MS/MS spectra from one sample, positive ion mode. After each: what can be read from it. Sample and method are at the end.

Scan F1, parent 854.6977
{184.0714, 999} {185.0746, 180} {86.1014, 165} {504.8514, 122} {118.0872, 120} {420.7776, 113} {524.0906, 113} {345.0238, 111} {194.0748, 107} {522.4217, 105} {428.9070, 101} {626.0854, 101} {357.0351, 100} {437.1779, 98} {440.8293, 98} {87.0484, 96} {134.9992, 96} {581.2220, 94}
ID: [M+H]+ of PC O-42:3, C50H96NO7P (rule-based lipid annotation). Retention 8.0 min.
Peak formulas, by exact mass: 522.4217 C32H59O3P+• | 118.0872 C5H12NO2+

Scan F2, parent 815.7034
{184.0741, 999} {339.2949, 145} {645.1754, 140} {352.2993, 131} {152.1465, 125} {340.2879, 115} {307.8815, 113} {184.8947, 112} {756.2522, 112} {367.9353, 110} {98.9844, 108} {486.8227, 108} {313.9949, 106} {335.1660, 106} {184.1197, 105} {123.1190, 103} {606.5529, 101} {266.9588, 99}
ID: Lipid: SM 42:1;O2 (C47H95N2O6P, [M+H]+). Retention 8.5 min.
Peak formulas, by exact mass: 184.0741 C5H15NO4P+ | 98.9844 H4O4P+

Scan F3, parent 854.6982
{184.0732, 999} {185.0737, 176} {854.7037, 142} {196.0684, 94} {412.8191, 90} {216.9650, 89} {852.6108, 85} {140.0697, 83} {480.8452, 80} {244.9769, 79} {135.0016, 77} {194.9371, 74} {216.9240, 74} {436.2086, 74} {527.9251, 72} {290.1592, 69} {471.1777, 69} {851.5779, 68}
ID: Lipid: PC O-42:3 (C50H96NO7P, [M+H]+). Sum composition; the individual chains are not resolved. Retention 8.5 min.
Peak formulas, by exact mass: 854.7037 precursor | 184.0732 C5H15NO4P+ | 140.0697 C7H10NO2+

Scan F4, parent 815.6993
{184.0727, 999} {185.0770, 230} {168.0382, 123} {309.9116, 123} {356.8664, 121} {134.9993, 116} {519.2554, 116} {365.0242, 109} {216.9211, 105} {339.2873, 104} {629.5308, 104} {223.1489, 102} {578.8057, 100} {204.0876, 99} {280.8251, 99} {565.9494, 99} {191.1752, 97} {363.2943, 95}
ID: [M+H]+ of SM 42:1;O2, C47H95N2O6P (rule-based lipid annotation). Retention 8.9 min.
Peak formulas, by exact mass: 629.5308 C37H74O5P+ | 339.2873 C21H39O3+ | 223.1489 C17H19+ | 191.1752 C9H23N2O2+ | 184.0727 C5H15NO4P+

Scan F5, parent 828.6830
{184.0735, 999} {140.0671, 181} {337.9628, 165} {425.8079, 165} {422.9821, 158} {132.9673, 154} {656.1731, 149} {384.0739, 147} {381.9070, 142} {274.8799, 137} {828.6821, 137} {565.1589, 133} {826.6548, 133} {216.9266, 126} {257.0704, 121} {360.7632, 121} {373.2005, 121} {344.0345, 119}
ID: ether phosphatidylcholine; PC O-40:2; C48H94NO7P; [M+H]+. Retention 9.5 min.
Peak formulas, by exact mass: 828.6821 precursor | 184.0735 C5H15NO4P+

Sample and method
Acquired on: maXis
Method: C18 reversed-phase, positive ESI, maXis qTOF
Run type: blank
Title: Cross Sectional CF Sputum Samples
Tags: cystic fibrosis, sputum
MassIVE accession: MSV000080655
